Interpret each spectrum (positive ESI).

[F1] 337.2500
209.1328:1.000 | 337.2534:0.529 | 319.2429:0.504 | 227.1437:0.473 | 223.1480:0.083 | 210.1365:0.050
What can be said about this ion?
Unassigned. RT 4.9 min.

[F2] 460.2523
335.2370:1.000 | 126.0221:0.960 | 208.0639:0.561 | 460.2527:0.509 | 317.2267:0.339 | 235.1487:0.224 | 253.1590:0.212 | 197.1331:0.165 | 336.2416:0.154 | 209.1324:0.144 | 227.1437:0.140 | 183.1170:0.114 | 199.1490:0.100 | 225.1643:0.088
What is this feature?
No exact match. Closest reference: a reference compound, CC(CCC(=O)NCCS(=O)(=O)O)C1CCC2C3C(O)CC4CC(=O)CCC4(C)C3CC(O)C12C ([M+H-2H2O]+ 478.2622), shifted by -18.0106 (-H2O). Ion formula C26H38NO4S+. The scaffold is a hypothesis. RT 4.1 min.

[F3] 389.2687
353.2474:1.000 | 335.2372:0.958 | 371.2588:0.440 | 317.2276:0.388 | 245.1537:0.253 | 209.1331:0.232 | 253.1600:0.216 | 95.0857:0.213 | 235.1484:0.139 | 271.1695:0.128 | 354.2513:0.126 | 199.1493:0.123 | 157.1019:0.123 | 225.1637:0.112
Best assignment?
Assigned ions: 353.2474 C24H33O2+, 335.2372 C24H31O+. Ion formula C24H37O4+; adduct and structure open. Class: Steroids and steroid derivatives. Confidence 1.00. RT 4.6 min.

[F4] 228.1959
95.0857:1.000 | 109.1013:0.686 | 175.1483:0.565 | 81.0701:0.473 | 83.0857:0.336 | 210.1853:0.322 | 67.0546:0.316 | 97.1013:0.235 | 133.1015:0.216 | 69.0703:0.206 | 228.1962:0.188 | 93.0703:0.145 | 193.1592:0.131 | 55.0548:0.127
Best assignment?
Ion formula C13H26NO2+; adduct and structure open. Confidence 1.00. RT 4.6 min.

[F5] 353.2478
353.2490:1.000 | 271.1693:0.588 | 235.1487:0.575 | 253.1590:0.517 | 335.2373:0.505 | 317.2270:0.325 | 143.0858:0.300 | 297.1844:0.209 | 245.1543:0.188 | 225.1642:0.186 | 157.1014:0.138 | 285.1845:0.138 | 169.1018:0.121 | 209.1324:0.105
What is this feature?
Ion formula C24H33O2+; adduct and structure open. Class: Steroids and steroid derivatives. Confidence 0.99. RT 4.6 min.

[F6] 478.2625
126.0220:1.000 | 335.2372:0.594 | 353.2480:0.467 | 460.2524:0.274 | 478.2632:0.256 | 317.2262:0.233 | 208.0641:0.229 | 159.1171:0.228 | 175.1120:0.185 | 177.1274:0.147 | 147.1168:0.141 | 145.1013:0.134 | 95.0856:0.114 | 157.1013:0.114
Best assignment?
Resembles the [M+H-2H2O]+ spectrum of taurohyocholic acid (CC(CCC(=O)NCCS(=O)(=O)O)C1CCC2C3C(O)C(O)C4CC(O)CCC4(C)C3CCC12C, m/z 480.2778); the precursor differs by -H2. Ion formula C26H40NO5S+. The scaffold is a hypothesis. RT 4.0 min.

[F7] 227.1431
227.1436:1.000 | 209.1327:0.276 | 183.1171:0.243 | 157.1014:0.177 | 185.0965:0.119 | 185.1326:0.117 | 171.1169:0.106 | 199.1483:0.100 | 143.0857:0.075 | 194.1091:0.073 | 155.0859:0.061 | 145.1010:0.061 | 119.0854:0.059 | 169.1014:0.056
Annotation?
Peaks explained: 209.1327 C16H17+, 183.1171 C14H15+, 157.1014 C12H13+. Ion formula C16H19O+; adduct and structure open. Confidence 1.00. RT 4.2 min.

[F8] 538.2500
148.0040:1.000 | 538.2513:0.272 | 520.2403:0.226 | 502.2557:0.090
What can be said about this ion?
No confident match or formula. RT 4.1 min.

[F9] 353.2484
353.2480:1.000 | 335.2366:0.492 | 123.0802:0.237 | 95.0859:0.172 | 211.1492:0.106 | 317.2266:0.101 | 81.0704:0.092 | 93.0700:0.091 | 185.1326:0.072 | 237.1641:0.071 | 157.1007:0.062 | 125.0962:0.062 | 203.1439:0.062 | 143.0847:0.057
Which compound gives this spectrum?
Main product ions: 335.2366 C24H31O+, 211.1492 C16H19+, 123.0802 C8H11O+, 95.0859 C7H11+. Ion formula C24H33O2+; adduct and structure open. Confidence 0.98. RT 4.0 min.

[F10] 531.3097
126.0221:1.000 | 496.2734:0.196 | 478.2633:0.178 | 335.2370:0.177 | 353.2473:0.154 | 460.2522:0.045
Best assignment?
Likely formula C26H43NO7S ([M+NH4]+, ion C26H47N2O7S+). Class: Steroids and steroid derivatives. Confidence 0.97. RT 3.9 min.
Ranked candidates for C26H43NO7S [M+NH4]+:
- CC(CCC(=O)NCCS(=O)(=O)O)C1CCC2C3C(=O)C(O)C4CC(O)CCC4(C)C3CCC12C (in silico) (14%)
- 7-oxo-taurodeoxycholate, CC(CCC(=O)NCCS(=O)(=O)O)C1CCC2C3C(=O)CC4CC(O)CCC4(C)C3CC(O)C12C (14%)
- something else (72%)

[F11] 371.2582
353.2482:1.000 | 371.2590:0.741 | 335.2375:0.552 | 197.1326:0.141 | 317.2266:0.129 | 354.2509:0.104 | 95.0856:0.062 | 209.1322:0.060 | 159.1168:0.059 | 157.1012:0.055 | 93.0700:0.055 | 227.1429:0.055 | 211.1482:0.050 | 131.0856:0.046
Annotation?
Peaks explained: 353.2482 C24H33O2+, 335.2375 C24H31O+, 317.2266 C24H29+, 209.1322 C16H17+, 197.1326 C15H17+, 95.0856 C7H11+. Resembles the [M+H-H2O]+ spectrum of 12-Ketolithocholic acid (CC(CCC(=O)O)C1CCC2C3CCC4CC(O)CCC4(C)C3CC(=O)C12C, m/z 373.2737); the precursor differs by -H2. Ion formula C24H35O3+. Treat the relationship as a lead only. RT 4.6 min.

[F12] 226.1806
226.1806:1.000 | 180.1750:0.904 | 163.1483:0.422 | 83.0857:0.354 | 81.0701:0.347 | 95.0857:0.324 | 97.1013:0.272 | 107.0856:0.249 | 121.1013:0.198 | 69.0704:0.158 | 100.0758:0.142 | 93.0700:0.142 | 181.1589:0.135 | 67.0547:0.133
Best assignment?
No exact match. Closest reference: FA 13:1;O2 ([M+H-H2O]+ 227.1642), shifted by -0.9840 (+HN -O). That gives C13H24NO2+. Most simply O replaced by NH (such as acid to amide), position undetermined. The link is tentative. RT 4.3 min.

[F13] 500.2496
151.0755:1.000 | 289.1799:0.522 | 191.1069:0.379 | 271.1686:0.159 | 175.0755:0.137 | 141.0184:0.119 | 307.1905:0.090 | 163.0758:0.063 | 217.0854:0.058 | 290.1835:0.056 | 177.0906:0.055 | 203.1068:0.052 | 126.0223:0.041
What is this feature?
Peaks explained: 289.1799 C18H25O3+, 271.1686 C18H23O2+, 191.1069 C12H15O2+, 175.0755 C11H11O2+, 151.0755 C9H11O2+, 141.0184 C6H5O4+. Likely formula C24H34O10 ([M+NH4]+, ion C24H38NO10+). Confidence 0.99. RT 4.3 min.

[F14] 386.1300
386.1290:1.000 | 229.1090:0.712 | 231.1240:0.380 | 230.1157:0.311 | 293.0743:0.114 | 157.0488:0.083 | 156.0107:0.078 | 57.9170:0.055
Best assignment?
Likely formula C18H19N5O3S ([M+H]+, ion C18H20N5O3S+). Class: Benzene and substituted derivatives. Confidence 0.98. RT 5.1 min.
Ranked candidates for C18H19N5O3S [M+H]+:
- Nc1ccc(S(=O)(=O)Nc2nc3ccccc3nc2N2CCOCC2)cc1 (11%)
- something else (89%)

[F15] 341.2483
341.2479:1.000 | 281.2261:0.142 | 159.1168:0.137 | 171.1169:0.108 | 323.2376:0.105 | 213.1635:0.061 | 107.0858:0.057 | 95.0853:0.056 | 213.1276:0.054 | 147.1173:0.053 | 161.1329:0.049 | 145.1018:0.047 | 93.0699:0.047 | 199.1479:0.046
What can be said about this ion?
Fragments: 281.2261 C21H29+, 171.1169 C13H15+, 159.1168 C12H15+. Ion formula C23H33O2+; adduct and structure open. Class: Steroids and steroid derivatives. Confidence 1.00. RT 4.6 min.

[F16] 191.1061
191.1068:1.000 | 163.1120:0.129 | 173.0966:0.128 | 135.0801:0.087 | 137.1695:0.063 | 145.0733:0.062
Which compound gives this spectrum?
Ion formula C12H15O2+; adduct and structure open. Confidence 0.97. RT 4.3 min.

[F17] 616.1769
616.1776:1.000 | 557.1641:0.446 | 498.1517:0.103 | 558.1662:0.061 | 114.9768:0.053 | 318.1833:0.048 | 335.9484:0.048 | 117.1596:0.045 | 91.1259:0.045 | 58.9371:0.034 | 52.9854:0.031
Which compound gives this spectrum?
Not annotated. RT 5.3 min.

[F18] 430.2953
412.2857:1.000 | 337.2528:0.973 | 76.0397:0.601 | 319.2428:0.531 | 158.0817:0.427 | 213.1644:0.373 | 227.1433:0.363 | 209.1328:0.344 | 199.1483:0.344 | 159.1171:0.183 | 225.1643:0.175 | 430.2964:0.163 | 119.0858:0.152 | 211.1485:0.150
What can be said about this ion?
Level 2: glycocholic acid | C26H43NO6 | [M+H-2H2O]+ | CC(CCC(=O)NCC(=O)O)C1CCC2C3C(O)CC4CC(O)CCC4(C)C3CC(O)C12C. Belongs to Lipids and lipid-like molecules > Steroids and steroid derivatives. RT 4.5 min.

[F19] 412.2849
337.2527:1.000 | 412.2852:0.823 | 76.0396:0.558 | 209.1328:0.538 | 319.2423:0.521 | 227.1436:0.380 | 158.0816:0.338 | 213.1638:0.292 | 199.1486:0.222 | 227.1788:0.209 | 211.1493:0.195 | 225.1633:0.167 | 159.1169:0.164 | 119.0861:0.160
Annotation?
Ion formula C26H38NO3+; adduct and structure open. Class: Steroids and steroid derivatives. Confidence 0.99. RT 4.5 min.

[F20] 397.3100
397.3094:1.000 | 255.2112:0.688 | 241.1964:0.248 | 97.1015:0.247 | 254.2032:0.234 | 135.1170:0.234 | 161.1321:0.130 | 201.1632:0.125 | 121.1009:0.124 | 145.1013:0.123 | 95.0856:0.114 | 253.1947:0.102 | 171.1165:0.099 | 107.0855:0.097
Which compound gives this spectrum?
Fragment formulas: 255.2112 C19H27+, 241.1964 C18H25+. Ion formula C27H41O2+; adduct and structure open. Class: Steroids and steroid derivatives. Confidence 1.00. RT 5.1 min.

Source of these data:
Organism: Mus musculus
MS platform: Q Exactive
Study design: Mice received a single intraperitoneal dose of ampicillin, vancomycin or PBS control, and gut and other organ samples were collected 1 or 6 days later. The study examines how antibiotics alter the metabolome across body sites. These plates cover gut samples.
Sample: extract: methanol-water (1:1); method: reverse phase C18, positive ESI, Q Exactive; material: gallbladder
Dataset: ABX 3D Mouse Plates 1-16
